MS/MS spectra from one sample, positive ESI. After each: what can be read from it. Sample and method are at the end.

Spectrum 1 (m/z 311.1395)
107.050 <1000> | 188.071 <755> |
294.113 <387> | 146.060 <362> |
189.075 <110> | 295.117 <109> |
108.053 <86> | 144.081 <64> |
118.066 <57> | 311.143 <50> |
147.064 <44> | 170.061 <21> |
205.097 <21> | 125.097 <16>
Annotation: [M+H]+ of C18H18N2O3; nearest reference O=C(O)C(Cc1c[nH]c2ccccc12)NCc1ccccc1O, or a close isomer. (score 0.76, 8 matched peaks). It comes off at 10.6 min.
Annotated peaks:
  m/z 311.143 precursor
  m/z 294.113 C18H16NO3+ loss of NH3
  m/z 188.071 C11H10NO2+
  m/z 170.061 C11H8NO+
  m/z 146.060 C9H8NO+
  m/z 144.081 C10H10N+
  m/z 118.066 C8H8N+
  m/z 107.050 C7H7O+

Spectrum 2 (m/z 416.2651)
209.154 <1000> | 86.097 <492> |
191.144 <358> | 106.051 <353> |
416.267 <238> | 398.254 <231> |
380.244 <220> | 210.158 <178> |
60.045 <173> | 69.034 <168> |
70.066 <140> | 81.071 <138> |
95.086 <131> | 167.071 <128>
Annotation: C21H38NO7+; most likely C21H37NO7 as [M+H]+. No structure assigned. Confidence 0.83. It comes off at 10.6 min.
Annotated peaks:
  m/z 416.267 precursor
  m/z 209.154 C13H21O2+
  m/z 191.144 C13H19O+
  m/z 167.071 C9H11O3+
  m/z 106.051 C3H8NO3+
  m/z 95.086 C7H11+
  m/z 86.097 C5H12N+
  m/z 81.071 C6H9+
  m/z 70.066 C4H8N+
  m/z 69.034 C4H5O+
  m/z 60.045 C2H6NO+

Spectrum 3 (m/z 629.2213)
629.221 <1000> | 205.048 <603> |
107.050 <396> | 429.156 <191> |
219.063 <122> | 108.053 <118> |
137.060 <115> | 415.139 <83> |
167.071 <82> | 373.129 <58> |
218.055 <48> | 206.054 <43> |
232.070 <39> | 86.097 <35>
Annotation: C30H38NaO13+; most likely C30H38O13 as [M+Na]+. No structure assigned. Confidence 0.97. It comes off at 10.8 min.
Annotated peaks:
  m/z 629.221 precursor
  m/z 429.156 C23H25O8+
  m/z 415.139 C20H24NaO8+
  m/z 373.129 C18H22NaO7+
  m/z 219.063 C10H12NaO4+
  m/z 205.048 C9H10NaO4+
  m/z 167.071 C9H11O3+
  m/z 137.060 C8H9O2+
  m/z 107.050 C7H7O+
Chance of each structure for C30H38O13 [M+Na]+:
  COc1cc(C(O)C(CO)Oc2c(OC)cc(C(O)C(CO)Oc3c(OC)cc(CO)cc3OC)cc2OC)ccc1O (in silico), p=0.10
  something else, p=0.90

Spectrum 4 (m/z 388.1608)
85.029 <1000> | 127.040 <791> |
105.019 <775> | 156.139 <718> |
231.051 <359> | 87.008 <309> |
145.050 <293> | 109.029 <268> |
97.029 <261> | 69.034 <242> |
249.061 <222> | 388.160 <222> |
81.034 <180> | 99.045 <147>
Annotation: The ion is C17H26NO9+. Confidence 1.00. It comes off at 10.4 min.
Annotated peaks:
  m/z 388.160 precursor
  m/z 249.061 C9H13O8+
  m/z 231.051 C9H11O7+
  m/z 156.139 C9H18NO+
  m/z 145.050 C6H9O4+
  m/z 127.040 C6H7O3+
  m/z 109.029 C6H5O2+
  m/z 105.019 C3H5O4+
  m/z 99.045 C5H7O2+
  m/z 97.029 C5H5O2+
  m/z 87.008 C3H3O3+
  m/z 85.029 C4H5O2+
  m/z 81.034 C5H5O+
  m/z 69.034 C4H5O+

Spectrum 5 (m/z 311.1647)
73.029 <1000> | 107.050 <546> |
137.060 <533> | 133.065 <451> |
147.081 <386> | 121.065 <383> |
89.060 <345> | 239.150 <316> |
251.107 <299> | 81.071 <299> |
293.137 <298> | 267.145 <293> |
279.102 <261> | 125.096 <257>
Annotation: The ion is C20H23O3+. Confidence 1.00. It comes off at 10.6 min.
Annotated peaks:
  m/z 147.081 C10H11O+
  m/z 137.060 C8H9O2+
  m/z 133.065 C9H9O+
  m/z 125.096 C8H13O+
  m/z 121.065 C8H9O+
  m/z 107.050 C7H7O+
  m/z 81.071 C6H9+
  m/z 73.029 C3H5O2+

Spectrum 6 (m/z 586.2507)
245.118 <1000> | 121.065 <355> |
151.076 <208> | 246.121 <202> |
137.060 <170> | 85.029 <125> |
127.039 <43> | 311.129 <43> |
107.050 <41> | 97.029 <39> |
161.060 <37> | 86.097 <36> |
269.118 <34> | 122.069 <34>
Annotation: C27H40NO13+; most likely C27H36O13 as [M+NH4]+. No structure assigned. Confidence 1.00. It comes off at 10.5 min.
Annotated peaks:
  m/z 311.129 C19H19O4+
  m/z 245.118 C15H17O3+
  m/z 151.076 C9H11O2+
  m/z 137.060 C8H9O2+
  m/z 127.039 C6H7O3+
  m/z 121.065 C8H9O+
  m/z 107.050 C7H7O+
  m/z 85.029 C4H5O2+

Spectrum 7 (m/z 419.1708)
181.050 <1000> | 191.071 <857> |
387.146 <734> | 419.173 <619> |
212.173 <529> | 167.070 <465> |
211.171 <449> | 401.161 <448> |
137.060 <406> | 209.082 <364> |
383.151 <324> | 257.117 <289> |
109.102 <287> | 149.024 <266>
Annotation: C22H27O8+; most likely C22H26O8 as [M+H]+. No structure assigned. Confidence 0.78. It comes off at 10.8 min.
Annotated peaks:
  m/z 419.173 precursor
  m/z 401.161 C22H25O7+ loss of H2O
  m/z 387.146 C21H23O7+ loss of CH4O
  m/z 383.151 C22H23O6+ loss of 2 H2O
  m/z 209.082 C11H13O4+
  m/z 191.071 C11H11O3+
  m/z 181.050 C9H9O4+
  m/z 167.070 C9H11O3+
  m/z 149.024 C8H5O3+
  m/z 137.060 C8H9O2+
  m/z 109.102 C8H13+
Chance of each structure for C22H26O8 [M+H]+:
  syringaresinol, COc1cc(C2OCC3C(c4cc(OC)c(O)c(OC)c4)OCC23)cc(OC)c1O, p=0.24
  something else, p=0.76

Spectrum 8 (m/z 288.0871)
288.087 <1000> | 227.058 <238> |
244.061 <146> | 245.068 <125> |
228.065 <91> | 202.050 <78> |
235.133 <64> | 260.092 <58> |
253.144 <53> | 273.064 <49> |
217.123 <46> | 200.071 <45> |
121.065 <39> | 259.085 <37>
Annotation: C15H14NO5+; most likely C15H13NO5 as [M+H]+. No structure assigned. Confidence 0.98. It comes off at 10.7 min.
Annotated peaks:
  m/z 288.087 precursor
  m/z 273.064 C14H11NO5+•
  m/z 259.085 C14H13NO4+•
  m/z 244.061 C13H10NO4+ loss of C2H4O
  m/z 227.058 C13H9NO3+•
  m/z 202.050 C11H8NO3+ loss of C4H6O2
  m/z 200.071 C12H10NO2+ loss of C3H4O3
  m/z 121.065 C8H9O+

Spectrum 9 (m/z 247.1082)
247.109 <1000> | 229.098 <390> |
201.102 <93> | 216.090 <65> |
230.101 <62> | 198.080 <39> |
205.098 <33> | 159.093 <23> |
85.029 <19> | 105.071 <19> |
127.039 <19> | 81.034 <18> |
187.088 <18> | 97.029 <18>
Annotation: C13H15N2O3+; most likely C13H14N2O3 as [M+H]+. No structure assigned. Confidence 0.96. It comes off at 10.7 min.
Annotated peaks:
  m/z 247.109 precursor
  m/z 229.098 C13H13N2O2+ loss of H2O
  m/z 216.090 C12H12N2O2+•
  m/z 205.098 C11H13N2O2+ loss of C2H2O
  m/z 201.102 C12H13N2O+ loss of CH2O2
  m/z 198.080 C12H10N2O+•
  m/z 187.088 C11H11N2O+ loss of C2H4O2
  m/z 159.093 C10H11N2+ loss of C3H4O3
  m/z 127.039 C6H7O3+
  m/z 105.071 C8H9+
  m/z 97.029 C5H5O2+
  m/z 85.029 C4H5O2+
  m/z 81.034 C5H5O+

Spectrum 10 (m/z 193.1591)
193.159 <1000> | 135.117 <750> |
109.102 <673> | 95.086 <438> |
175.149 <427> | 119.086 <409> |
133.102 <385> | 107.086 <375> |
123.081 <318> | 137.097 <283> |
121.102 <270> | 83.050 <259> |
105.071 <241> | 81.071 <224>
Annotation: The ion is C13H21O+. Confidence 1.00. It comes off at 10.8 min.
Annotated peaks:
  m/z 193.159 precursor
  m/z 175.149 C13H19+ loss of H2O
  m/z 137.097 C9H13O+ loss of C4H8
  m/z 135.117 C10H15+ loss of C3H6O
  m/z 133.102 C10H13+ loss of C3H8O
  m/z 123.081 C8H11O+ loss of C5H10
  m/z 121.102 C9H13+ loss of C4H8O
  m/z 119.086 C9H11+ loss of C4H10O
  m/z 109.102 C8H13+ loss of C5H8O
  m/z 107.086 C8H11+ loss of C5H10O
  m/z 105.071 C8H9+ loss of C5H12O
  m/z 95.086 C7H11+ loss of C6H10O
  m/z 83.050 C5H7O+
  m/z 81.071 C6H9+

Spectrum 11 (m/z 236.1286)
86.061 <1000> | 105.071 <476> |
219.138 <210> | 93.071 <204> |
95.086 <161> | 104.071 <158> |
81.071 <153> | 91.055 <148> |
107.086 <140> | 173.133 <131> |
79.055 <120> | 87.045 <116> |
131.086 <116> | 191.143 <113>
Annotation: C13H18NO3+; most likely C13H17NO3 as [M+H]+. No structure assigned. Confidence 0.93. It comes off at 10.5 min.
Annotated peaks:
  m/z 131.086 C10H11+
  m/z 107.086 C8H11+
  m/z 105.071 C8H9+
  m/z 104.071 C4H10NO2+
  m/z 95.086 C7H11+
  m/z 93.071 C7H9+
  m/z 91.055 C7H7+
  m/z 87.045 C4H7O2+
  m/z 86.061 C4H8NO+
  m/z 81.071 C6H9+
  m/z 79.055 C6H7+

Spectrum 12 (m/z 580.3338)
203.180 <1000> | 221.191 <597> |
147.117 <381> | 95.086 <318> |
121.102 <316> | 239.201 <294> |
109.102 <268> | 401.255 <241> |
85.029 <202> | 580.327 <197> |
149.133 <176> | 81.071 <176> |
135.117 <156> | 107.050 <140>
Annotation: C27H50NO12+; most likely C27H46O12 as [M+NH4]+. No structure assigned. Confidence 0.98. It comes off at 10.8 min.
Annotated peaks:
  m/z 401.255 C21H37O7+
  m/z 221.191 C15H25O+
  m/z 203.180 C15H23+
  m/z 149.133 C11H17+
  m/z 147.117 C11H15+
  m/z 135.117 C10H15+
  m/z 121.102 C9H13+
  m/z 109.102 C8H13+
  m/z 107.050 C7H7O+
  m/z 95.086 C7H11+
  m/z 85.029 C4H5O2+
  m/z 81.071 C6H9+

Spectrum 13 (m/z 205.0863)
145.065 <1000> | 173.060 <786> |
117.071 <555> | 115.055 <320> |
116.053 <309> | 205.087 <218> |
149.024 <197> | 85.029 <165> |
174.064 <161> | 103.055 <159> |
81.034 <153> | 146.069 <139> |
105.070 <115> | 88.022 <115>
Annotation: The ion is C12H13O3+. Confidence 1.00. It comes off at 10.5 min.
Annotated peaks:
  m/z 205.087 precursor
  m/z 173.060 C11H9O2+ loss of CH4O
  m/z 149.024 C8H5O3+ loss of C4H8
  m/z 145.065 C10H9O+ loss of C2H4O2
  m/z 117.071 C9H9+ loss of C3H4O3
  m/z 115.055 C9H7+ loss of C3H6O3
  m/z 105.070 C8H9+
  m/z 103.055 C8H7+
  m/z 85.029 C4H5O2+
  m/z 81.034 C5H5O+

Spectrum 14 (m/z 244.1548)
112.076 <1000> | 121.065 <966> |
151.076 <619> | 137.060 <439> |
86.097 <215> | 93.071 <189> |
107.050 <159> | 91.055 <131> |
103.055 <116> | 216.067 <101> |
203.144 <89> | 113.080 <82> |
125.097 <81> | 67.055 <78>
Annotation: The ion is C12H22NO4+. Confidence 0.99. It comes off at 10.4 min.
Annotated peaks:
  m/z 151.076 C9H11O2+ loss of C3H11NO2
  m/z 125.097 C8H13O+
  m/z 121.065 C8H9O+
  m/z 107.050 C7H7O+
  m/z 103.055 C8H7+
  m/z 93.071 C7H9+
  m/z 91.055 C7H7+
  m/z 67.055 C5H7+

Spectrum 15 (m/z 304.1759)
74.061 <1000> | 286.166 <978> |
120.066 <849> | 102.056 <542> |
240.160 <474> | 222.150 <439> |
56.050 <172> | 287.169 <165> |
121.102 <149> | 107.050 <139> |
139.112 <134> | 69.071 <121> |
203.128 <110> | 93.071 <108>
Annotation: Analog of 3-hydroxynonanoyl threonine (CCCCCCC(O)CC(=O)NC(C(=O)O)C(C)O); mass difference +27.9949, +CO. Formula C14H25NO6, [M+H]+. The formula is firmer than the structure. It comes off at 10.6 min.
Annotated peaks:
  m/z 286.166 C14H24NO5+ loss of H2O
  m/z 240.160 C13H22NO3+ loss of CH2O2 + H2O
  m/z 139.112 C9H15O+
  m/z 121.102 C9H13+
  m/z 120.066 C4H10NO3+
  m/z 107.050 C7H7O+
  m/z 102.056 C4H8NO2+
  m/z 93.071 C7H9+
  m/z 74.061 C3H8NO+
  m/z 69.071 C5H9+
  m/z 56.050 C3H6N+

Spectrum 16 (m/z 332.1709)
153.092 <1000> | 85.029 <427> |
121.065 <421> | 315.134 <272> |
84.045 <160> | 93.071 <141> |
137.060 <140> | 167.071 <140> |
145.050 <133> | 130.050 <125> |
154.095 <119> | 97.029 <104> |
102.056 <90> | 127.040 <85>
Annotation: C15H26NO7+; most likely C15H22O7 as [M+NH4]+. No structure assigned. Confidence 0.99. It comes off at 10.5 min.
Annotated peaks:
  m/z 167.071 C9H11O3+
  m/z 153.092 C9H13O2+
  m/z 145.050 C6H9O4+
  m/z 137.060 C8H9O2+
  m/z 127.040 C6H7O3+
  m/z 121.065 C8H9O+
  m/z 97.029 C5H5O2+
  m/z 93.071 C7H9+
  m/z 85.029 C4H5O2+

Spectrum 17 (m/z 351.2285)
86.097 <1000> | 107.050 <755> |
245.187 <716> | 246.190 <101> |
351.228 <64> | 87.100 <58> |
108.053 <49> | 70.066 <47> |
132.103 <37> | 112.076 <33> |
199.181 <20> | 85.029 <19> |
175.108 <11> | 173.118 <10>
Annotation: C19H31N2O4+; most likely C19H30N2O4 as [M+H]+. No structure assigned. Confidence 0.99. It comes off at 10.6 min.
Annotated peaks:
  m/z 351.228 precursor
  m/z 245.187 C12H25N2O3+
  m/z 107.050 C7H7O+
  m/z 86.097 C5H12N+
  m/z 70.066 C4H8N+

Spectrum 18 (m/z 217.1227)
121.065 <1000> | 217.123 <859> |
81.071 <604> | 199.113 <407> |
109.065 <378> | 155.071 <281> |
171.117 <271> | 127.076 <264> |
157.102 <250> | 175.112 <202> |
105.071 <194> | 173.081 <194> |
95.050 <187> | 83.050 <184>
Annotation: The ion is C14H17O2+. Confidence 0.99. It comes off at 10.8 min.
Annotated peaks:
  m/z 217.123 precursor
  m/z 199.113 C14H15O+ loss of H2O
  m/z 175.112 C12H15O+ loss of C2H2O
  m/z 171.117 C13H15+ loss of CH2O2
  m/z 157.102 C12H13+ loss of C2H4O2
  m/z 127.076 C7H11O2+ loss of C7H6
  m/z 121.065 C8H9O+ loss of C6H8O
  m/z 109.065 C7H9O+
  m/z 105.071 C8H9+
  m/z 95.050 C6H7O+
  m/z 83.050 C5H7O+
  m/z 81.071 C6H9+

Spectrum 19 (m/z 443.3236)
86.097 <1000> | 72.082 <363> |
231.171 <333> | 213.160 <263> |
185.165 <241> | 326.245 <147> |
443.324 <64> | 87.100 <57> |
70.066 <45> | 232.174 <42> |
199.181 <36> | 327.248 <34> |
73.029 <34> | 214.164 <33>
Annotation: C22H43N4O5+; most likely C22H42N4O5 as [M+H]+. No structure assigned. Likely class: Polypeptides. Confidence 0.98. It comes off at 10.6 min.
Annotated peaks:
  m/z 443.324 precursor
  m/z 326.245 C17H32N3O3+
  m/z 231.171 C11H23N2O3+
  m/z 213.160 C11H21N2O2+
  m/z 185.165 C10H21N2O+
  m/z 86.097 C5H12N+
  m/z 72.082 C4H10N+
  m/z 70.066 C4H8N+
Chance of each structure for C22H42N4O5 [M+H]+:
  CC(C)CC(NC(=O)C(NC(=O)C(CC(C)C)NC(=O)C(N)C(C)C)C(C)C)C(=O)O, p=0.11
  something else, p=0.89

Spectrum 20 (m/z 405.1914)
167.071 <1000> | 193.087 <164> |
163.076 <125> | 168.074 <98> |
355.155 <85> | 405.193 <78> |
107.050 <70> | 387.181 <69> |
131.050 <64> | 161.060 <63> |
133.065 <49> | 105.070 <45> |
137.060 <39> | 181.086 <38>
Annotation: The ion is C22H29O7+. Confidence 1.00. It comes off at 10.7 min.
Annotated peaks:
  m/z 405.193 precursor
  m/z 355.155 C21H23O5+ loss of CH6O2
  m/z 193.087 C11H13O3+
  m/z 167.071 C9H11O3+
  m/z 163.076 C10H11O2+
  m/z 161.060 C10H9O2+
  m/z 133.065 C9H9O+
  m/z 131.050 C9H7O+
  m/z 107.050 C7H7O+
  m/z 105.070 C8H9+

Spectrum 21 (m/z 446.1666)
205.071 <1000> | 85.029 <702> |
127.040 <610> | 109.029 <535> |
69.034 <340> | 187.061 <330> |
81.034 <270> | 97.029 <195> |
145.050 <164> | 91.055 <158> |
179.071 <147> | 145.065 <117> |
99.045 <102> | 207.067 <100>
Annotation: C19H28NO11+; most likely C19H24O11 as [M+NH4]+. No structure assigned. Confidence 0.99. It comes off at 10.8 min.
Annotated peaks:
  m/z 207.067 C11H11O4+
  m/z 205.071 C8H13O6+
  m/z 187.061 C8H11O5+
  m/z 179.071 C10H11O3+
  m/z 145.065 C10H9O+
  m/z 145.050 C6H9O4+
  m/z 127.040 C6H7O3+
  m/z 109.029 C6H5O2+
  m/z 99.045 C5H7O2+
  m/z 97.029 C5H5O2+
  m/z 91.055 C7H7+
  m/z 85.029 C4H5O2+
  m/z 81.034 C5H5O+
  m/z 69.034 C4H5O+

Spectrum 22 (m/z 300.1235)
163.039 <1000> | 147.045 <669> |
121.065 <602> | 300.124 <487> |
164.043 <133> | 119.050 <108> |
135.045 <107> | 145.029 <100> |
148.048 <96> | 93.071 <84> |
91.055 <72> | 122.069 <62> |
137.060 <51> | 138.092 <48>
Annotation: Tentative: n-trans-caffeoyltyramine (C17H17NO4, [M+H]+), O=C(C=Cc1ccc(O)c(O)c1)NCCc1ccc(O)cc1, or a close isomer. Class: Phenylpropanoids and polyketides > Cinnamic acids and derivatives. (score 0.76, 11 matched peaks). It comes off at 10.8 min.
Annotated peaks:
  m/z 300.124 precursor
  m/z 163.039 C9H7O3+
  m/z 145.029 C9H5O2+
  m/z 138.092 C8H12NO+
  m/z 135.045 C8H7O2+
  m/z 121.065 C8H9O+
  m/z 93.071 C7H9+
  m/z 91.055 C7H7+

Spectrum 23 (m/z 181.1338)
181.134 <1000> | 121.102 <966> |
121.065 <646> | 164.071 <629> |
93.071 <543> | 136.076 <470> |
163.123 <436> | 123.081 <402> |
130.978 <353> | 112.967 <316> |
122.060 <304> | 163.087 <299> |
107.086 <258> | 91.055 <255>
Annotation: The ion is C10H17N2O+. Confidence 0.99. It comes off at 10.4 min.
Annotated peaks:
  m/z 181.134 precursor
  m/z 163.123 C10H15N2+ loss of H2O
  m/z 136.076 C8H10NO+ loss of C2H7N
  m/z 123.081 C8H11O+ loss of C2H6N2
  m/z 122.060 C7H8NO+ loss of C3H9N
  m/z 121.102 C9H13+ loss of CH4N2O
  m/z 121.065 C8H9O+ loss of C2H8N2
  m/z 107.086 C8H11+ loss of C2H6N2O
  m/z 93.071 C7H9+ loss of C3H8N2O
  m/z 91.055 C7H7+ loss of C3H10N2O

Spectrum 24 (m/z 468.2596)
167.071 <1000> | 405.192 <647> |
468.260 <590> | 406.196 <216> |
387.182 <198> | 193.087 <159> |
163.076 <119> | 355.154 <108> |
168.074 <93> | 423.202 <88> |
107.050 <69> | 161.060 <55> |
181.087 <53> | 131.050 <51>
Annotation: C24H38NO8+; most likely C24H34O8 as [M+NH4]+. No structure assigned. Confidence 0.94. It comes off at 10.7 min.
Annotated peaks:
  m/z 468.260 precursor
  m/z 405.192 C22H29O7+ loss of C2H9NO
  m/z 387.182 C22H27O6+ loss of C2H11NO2
  m/z 193.087 C11H13O3+
  m/z 181.087 C10H13O3+
  m/z 167.071 C9H11O3+
  m/z 163.076 C10H11O2+
  m/z 161.060 C10H9O2+
  m/z 131.050 C9H7O+
  m/z 107.050 C7H7O+
Chance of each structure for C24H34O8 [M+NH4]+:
  COCC(Cc1cc(OC)c(O)c(OC)c1)C(COC)Cc1cc(OC)c(O)c(OC)c1 (in silico), p=0.15
  something else, p=0.85

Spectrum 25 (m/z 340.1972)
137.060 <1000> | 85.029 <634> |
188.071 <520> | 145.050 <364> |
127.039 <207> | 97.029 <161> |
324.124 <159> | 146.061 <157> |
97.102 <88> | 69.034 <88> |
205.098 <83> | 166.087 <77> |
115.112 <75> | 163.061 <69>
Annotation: C14H30NO8+; most likely C14H26O8 as [M+NH4]+. No structure assigned. Confidence 0.98. It comes off at 10.8 min.
Annotated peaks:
  m/z 166.087 C9H12NO2+
  m/z 163.061 C6H11O5+
  m/z 145.050 C6H9O4+
  m/z 137.060 C8H9O2+
  m/z 127.039 C6H7O3+
  m/z 115.112 C7H15O+
  m/z 97.102 C7H13+
  m/z 97.029 C5H5O2+
  m/z 85.029 C4H5O2+
  m/z 69.034 C4H5O+
Chance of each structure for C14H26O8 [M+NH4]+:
  CCCCCCC(OC1OC(CO)C(O)C(O)C1O)C(=O)O (in silico), p=0.13
  something else, p=0.87

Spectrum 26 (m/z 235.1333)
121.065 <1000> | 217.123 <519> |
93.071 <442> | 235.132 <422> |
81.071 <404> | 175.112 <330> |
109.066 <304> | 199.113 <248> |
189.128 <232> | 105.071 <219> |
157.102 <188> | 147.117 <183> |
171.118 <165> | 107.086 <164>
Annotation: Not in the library, but it fragments like Rupestonic acid (C=C(C(=O)O)C1CCC(C)C2CC(=O)C(C)=C2C1) offset by -14.0157 = -CH2. That gives C14H18O3 ([M+H]+). The formula is firmer than the structure. It comes off at 10.8 min.
Annotated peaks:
  m/z 235.132 precursor
  m/z 217.123 C14H17O2+ loss of H2O
  m/z 199.113 C14H15O+ loss of 2 H2O
  m/z 189.128 C13H17O+ loss of CH2O2
  m/z 175.112 C12H15O+ loss of C2H4O2
  m/z 171.118 C13H15+ loss of CH2O2 + H2O
  m/z 157.102 C12H13+ loss of C2H6O3
  m/z 147.117 C11H15+ loss of C3H4O3
  m/z 121.065 C8H9O+
  m/z 109.066 C7H9O+
  m/z 107.086 C8H11+
  m/z 105.071 C8H9+
  m/z 93.071 C7H9+
  m/z 81.071 C6H9+

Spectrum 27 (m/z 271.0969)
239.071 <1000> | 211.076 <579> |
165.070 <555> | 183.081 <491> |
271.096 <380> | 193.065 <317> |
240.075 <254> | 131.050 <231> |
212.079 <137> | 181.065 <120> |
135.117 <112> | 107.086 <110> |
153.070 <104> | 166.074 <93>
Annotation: The ion is C16H15O4+. Confidence 1.00. It comes off at 10.8 min.
Annotated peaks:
  m/z 271.096 precursor
  m/z 239.071 C15H11O3+ loss of CH4O
  m/z 211.076 C14H11O2+ loss of C2H4O2
  m/z 193.065 C14H9O+ loss of C2H6O3
  m/z 183.081 C13H11O+ loss of C3H4O3
  m/z 181.065 C13H9O+ loss of C3H6O3
  m/z 165.070 C13H9+
  m/z 153.070 C12H9+
  m/z 131.050 C9H7O+
  m/z 107.086 C8H11+

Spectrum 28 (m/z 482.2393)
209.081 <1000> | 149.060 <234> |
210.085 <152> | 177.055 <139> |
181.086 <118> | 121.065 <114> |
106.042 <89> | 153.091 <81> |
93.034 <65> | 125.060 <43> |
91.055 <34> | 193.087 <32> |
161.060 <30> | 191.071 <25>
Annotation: C24H36NO9+; most likely C24H32O9 as [M+NH4]+. No structure assigned. Confidence 0.97. It comes off at 10.7 min.
Annotated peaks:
  m/z 209.081 C11H13O4+
  m/z 181.086 C10H13O3+
  m/z 177.055 C10H9O3+
  m/z 153.091 C9H13O2+
  m/z 149.060 C9H9O2+
  m/z 125.060 C7H9O2+
  m/z 121.065 C8H9O+
  m/z 93.034 C6H5O+

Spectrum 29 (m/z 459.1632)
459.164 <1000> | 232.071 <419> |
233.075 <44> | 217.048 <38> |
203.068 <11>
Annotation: C22H28NaO9+; most likely C22H28O9 as [M+Na]+. No structure assigned. Confidence 0.97. It comes off at 10.7 min.
Annotated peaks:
  m/z 459.164 precursor
  m/z 232.071 C11H13NaO4+•
  m/z 217.048 C10H10NaO4+
Chance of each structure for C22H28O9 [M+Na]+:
  COc1cc(C(O)C(CO)Oc2c(OC)cc(C=CCO)cc2OC)cc(OC)c1O, p=0.49
  something else, p=0.51

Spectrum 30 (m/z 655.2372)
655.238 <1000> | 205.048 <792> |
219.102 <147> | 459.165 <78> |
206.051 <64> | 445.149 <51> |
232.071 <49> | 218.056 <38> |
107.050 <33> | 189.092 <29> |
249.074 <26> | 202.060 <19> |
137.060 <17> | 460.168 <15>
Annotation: C32H40NaO13+; most likely C32H40O13 as [M+Na]+. No structure assigned. Confidence 0.99. It comes off at 10.4 min.
Annotated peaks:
  m/z 655.238 precursor
  m/z 459.165 C22H28NaO9+
  m/z 445.149 C21H26NaO9+
  m/z 219.102 C13H15O3+
  m/z 205.048 C9H10NaO4+
  m/z 107.050 C7H7O+

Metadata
Species: Cyrtopodium glutiniferum
Acquired on: Q Exactive Plus
Preparation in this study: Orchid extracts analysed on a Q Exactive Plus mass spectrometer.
Data set: Cyrtopodium glutiniferum Atlantic Forest
